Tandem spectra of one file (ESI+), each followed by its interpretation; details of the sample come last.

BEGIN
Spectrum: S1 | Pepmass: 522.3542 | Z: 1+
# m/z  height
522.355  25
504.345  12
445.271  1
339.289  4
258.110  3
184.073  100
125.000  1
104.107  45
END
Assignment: Level 3: LPC 18:1 | C26H52NO7P | [M+H]+. RT = 7.9 min.
Assigned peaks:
522.355: C26H53NO7P+ precursor
504.345: C26H51NO6P+ (loss of H2O)
184.073: C5H15NO4P+
104.107: C5H14NO+

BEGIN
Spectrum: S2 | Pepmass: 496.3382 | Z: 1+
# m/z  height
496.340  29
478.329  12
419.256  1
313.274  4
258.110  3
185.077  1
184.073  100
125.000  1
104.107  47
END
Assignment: Level 3: LPC 16:0 | C24H50NO7P | [M+H]+. RT = 7.4 min.
Assigned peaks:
496.340: C24H51NO7P+ precursor
478.329: C24H49NO6P+ (loss of H2O)
313.274: C19H37O3+
184.073: C5H15NO4P+
104.107: C5H14NO+

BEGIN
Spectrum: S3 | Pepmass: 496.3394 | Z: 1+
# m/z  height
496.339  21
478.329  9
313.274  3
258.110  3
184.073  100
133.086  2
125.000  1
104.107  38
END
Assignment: Level 3: LPC 16:0 | C24H50NO7P | [M+H]+. RT = 8.4 min.
Assigned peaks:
496.339: C24H51NO7P+ precursor
478.329: C24H49NO6P+ (loss of H2O)
184.073: C5H15NO4P+
104.107: C5H14NO+

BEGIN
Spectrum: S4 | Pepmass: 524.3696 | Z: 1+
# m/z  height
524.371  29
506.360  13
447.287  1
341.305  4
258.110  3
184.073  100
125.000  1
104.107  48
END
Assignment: Level 3: LPC 18:0 | C26H54NO7P | [M+H]+. The spectrum gives chain length, not branching or attachment site. RT = 9.1 min.
Assigned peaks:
524.371: C26H55NO7P+ precursor
506.360: C26H53NO6P+ (loss of H2O)
184.073: C5H15NO4P+
104.107: C5H14NO+

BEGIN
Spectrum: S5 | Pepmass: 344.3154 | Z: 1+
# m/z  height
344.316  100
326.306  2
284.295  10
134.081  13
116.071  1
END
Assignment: The ion is C20H42NO3+. Estimated probability 0.99. RT = 10.9 min.
Assigned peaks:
344.316: C20H42NO3+ precursor
326.306: C20H40NO2+ (loss of H2O)
284.295: C18H38NO+ (loss of C2H4O2)
134.081: C5H12NO3+
116.071: C5H10NO2+

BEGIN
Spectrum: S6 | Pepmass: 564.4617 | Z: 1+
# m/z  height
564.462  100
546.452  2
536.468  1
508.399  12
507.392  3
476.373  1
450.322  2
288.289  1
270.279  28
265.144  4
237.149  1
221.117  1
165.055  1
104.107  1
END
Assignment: C34H62NO5+ fits the precursor and fragments; [M+H]+ of C34H61NO5. Structure not assigned. RT = 14.2 min.
Assigned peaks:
564.462: C34H62NO5+ precursor
546.452: C34H60NO4+ (loss of H2O)
508.399: C30H54NO5+ (loss of C4H8)
507.392: C30H53NO5+•
450.322: C26H44NO5+
270.279: C17H36NO+
265.144: C15H21O4+
221.117: C13H17O3+

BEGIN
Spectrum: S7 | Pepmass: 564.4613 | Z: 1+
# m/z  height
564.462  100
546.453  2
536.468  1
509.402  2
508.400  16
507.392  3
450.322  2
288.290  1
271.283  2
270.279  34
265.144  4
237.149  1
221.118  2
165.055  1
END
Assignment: Best formula C34H61NO5 as [M+H]+; not identified further. RT = 14.1 min.
Assigned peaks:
564.462: C34H62NO5+ precursor
546.453: C34H60NO4+ (loss of H2O)
508.400: C30H54NO5+ (loss of C4H8)
450.322: C26H44NO5+
270.279: C17H36NO+
265.144: C15H21O4+
221.118: C13H17O3+

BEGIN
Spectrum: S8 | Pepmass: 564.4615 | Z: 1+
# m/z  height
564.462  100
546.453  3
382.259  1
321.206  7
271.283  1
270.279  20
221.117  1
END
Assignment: C34H62NO5+ fits the precursor and fragments; [M+H]+ of C34H61NO5. Structure not assigned. RT = 12.5 min.
Assigned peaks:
564.462: C34H62NO5+ precursor
546.453: C34H60NO4+ (loss of H2O)
382.259: C21H36NO5+
321.206: C19H29O4+
270.279: C17H36NO+

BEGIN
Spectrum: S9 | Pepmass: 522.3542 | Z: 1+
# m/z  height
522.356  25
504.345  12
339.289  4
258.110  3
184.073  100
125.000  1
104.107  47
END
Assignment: Fragments are those of a lysophosphatidylcholine. Mass fits LPC 18:1, C26H52NO7P, as [M+H]+. RT = 7.7 min.
Assigned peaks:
522.356: C26H53NO7P+ precursor
504.345: C26H51NO6P+ (loss of H2O)
184.073: C5H15NO4P+
104.107: C5H14NO+

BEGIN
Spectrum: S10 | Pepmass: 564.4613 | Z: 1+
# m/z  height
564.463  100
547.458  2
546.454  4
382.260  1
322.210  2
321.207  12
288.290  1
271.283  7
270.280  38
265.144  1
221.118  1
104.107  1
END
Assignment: C34H62NO5+ fits the precursor and fragments; [M+H]+ of C34H61NO5. Structure not assigned. RT = 11.9 min.
Assigned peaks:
564.463: C34H62NO5+ precursor
321.207: C19H29O4+
270.280: C17H36NO+

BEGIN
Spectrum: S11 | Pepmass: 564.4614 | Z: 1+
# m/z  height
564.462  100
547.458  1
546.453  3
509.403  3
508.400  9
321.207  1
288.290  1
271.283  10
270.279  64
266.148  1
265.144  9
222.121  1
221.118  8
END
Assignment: C34H62NO5+ fits the precursor and fragments; [M+H]+ of C34H61NO5. Structure not assigned. RT = 13.8 min.
Assigned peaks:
564.462: C34H62NO5+ precursor
546.453: C34H60NO4+ (loss of H2O)
508.400: C30H54NO5+ (loss of C4H8)
270.279: C17H36NO+
221.118: C13H17O3+

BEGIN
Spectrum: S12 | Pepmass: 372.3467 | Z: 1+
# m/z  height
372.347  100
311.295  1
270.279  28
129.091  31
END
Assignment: The ion is C22H46NO3+. Estimated probability 0.94. RT = 11.5 min.
Assigned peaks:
372.347: C22H46NO3+ precursor
270.279: C17H36NO+
129.091: C7H13O2+

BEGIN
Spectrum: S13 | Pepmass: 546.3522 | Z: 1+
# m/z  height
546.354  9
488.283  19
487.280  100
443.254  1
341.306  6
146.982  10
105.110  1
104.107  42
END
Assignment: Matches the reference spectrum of LPC 18:0: C26H54NO7P, ion [M+Na]+. Branching and the place of the chain on the backbone are not determined. RT = 8.9 min.
Assigned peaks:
546.354: C26H54NNaO7P+ precursor
487.280: C23H45NaO7P+ (loss of C3H9N)
341.306: C21H41O3+
146.982: C2H5NaO4P+
104.107: C5H14NO+

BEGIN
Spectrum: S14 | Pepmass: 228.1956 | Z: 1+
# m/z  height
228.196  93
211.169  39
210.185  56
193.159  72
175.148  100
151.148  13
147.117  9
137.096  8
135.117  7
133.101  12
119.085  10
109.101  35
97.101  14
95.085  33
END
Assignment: The ion is C13H26NO2+. Likely class: Fatty Acyls. Estimated probability 1.00. RT = 10.2 min.
Assigned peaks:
228.196: C13H26NO2+ precursor
211.169: C13H23O2+ (loss of NH3)
210.185: C13H24NO+ (loss of H2O)
193.159: C13H21O+ (loss of H2O + NH3)
175.148: C13H19+ (loss of 2 H2O + NH3)
151.148: C11H19+ (loss of C2H7NO2)
147.117: C11H15+ (loss of C2H11NO2)
135.117: C10H15+ (loss of C3H11NO2)
133.101: C10H13+ (loss of C3H13NO2)
119.085: C9H11+
109.101: C8H13+
97.101: C7H13+
95.085: C7H11+

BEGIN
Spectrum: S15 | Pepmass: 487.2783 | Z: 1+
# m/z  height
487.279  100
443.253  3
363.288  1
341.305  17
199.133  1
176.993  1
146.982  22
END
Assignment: Ion C23H45NaO7P+, likely [M+Na]+ of C23H45O7P; structure open. Estimated probability 0.90. RT = 9.1 min.
Structure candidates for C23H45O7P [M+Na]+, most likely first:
CCCCCCCCCCCCCCCCCC(=O)OCC(O)COP1(=O)OCCO1 (in silico): 19%
something else: 81%
Assigned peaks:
487.279: C23H45NaO7P+ precursor
443.253: C21H41NaO6P+ (loss of C2H4O)
341.305: C21H41O3+
199.133: C11H19O3+
146.982: C2H5NaO4P+

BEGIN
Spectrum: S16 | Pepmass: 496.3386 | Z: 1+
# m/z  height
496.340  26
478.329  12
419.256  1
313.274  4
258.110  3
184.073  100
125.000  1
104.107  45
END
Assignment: Level 3: LPC 16:0 | C24H50NO7P | [M+H]+. The spectrum gives chain length, not branching or attachment site. RT = 7.7 min.
Assigned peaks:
496.340: C24H51NO7P+ precursor
478.329: C24H49NO6P+ (loss of H2O)
184.073: C5H15NO4P+
104.107: C5H14NO+

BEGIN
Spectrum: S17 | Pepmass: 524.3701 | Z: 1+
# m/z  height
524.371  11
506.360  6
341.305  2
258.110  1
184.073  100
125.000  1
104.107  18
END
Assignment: Fragments are those of a lysophosphatidylcholine. Mass fits LPC 18:0, C26H54NO7P, as [M+H]+. RT = 8.7 min.
Assigned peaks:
524.371: C26H55NO7P+ precursor
506.360: C26H53NO6P+ (loss of H2O)
184.073: C5H15NO4P+
104.107: C5H14NO+

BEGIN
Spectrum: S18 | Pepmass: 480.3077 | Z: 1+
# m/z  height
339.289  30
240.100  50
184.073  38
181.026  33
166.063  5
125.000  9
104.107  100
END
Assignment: The ion is C23H47NO7P+. Likely class: Glycerophospholipids. Estimated probability 1.00. RT = 7.9 min.
Assigned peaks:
339.289: C21H39O3+
240.100: C8H19NO5P+
184.073: C5H15NO4P+
181.026: C5H10O5P+
166.063: C5H13NO3P+
125.000: C2H6O4P+
104.107: C5H14NO+

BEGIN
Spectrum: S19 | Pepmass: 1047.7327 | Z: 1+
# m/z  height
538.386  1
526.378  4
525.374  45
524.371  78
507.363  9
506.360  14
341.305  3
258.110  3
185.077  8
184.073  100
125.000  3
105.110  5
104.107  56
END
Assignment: The ion is C52H109N2O14P2+. Estimated probability 0.99. RT = 9.0 min.
Assigned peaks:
506.360: C26H53NO6P+
184.073: C5H15NO4P+
104.107: C5H14NO+

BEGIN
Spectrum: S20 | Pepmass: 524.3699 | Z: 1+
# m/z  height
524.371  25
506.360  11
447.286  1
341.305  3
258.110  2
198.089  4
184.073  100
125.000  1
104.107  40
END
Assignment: LPC 18:0, C26H54NO7P, [M+H]+; lysophosphatidylcholine by its class-specific fragments. RT = 9.4 min.
Assigned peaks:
524.371: C26H55NO7P+ precursor
506.360: C26H53NO6P+ (loss of H2O)
184.073: C5H15NO4P+
104.107: C5H14NO+

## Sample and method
Organism or sample type: Homo sapiens
This injection: method: LC-MS positive mode, Orbitrap Velos, CSH column; extract: modified Folch chloroform/methanol; material: plasma
Study: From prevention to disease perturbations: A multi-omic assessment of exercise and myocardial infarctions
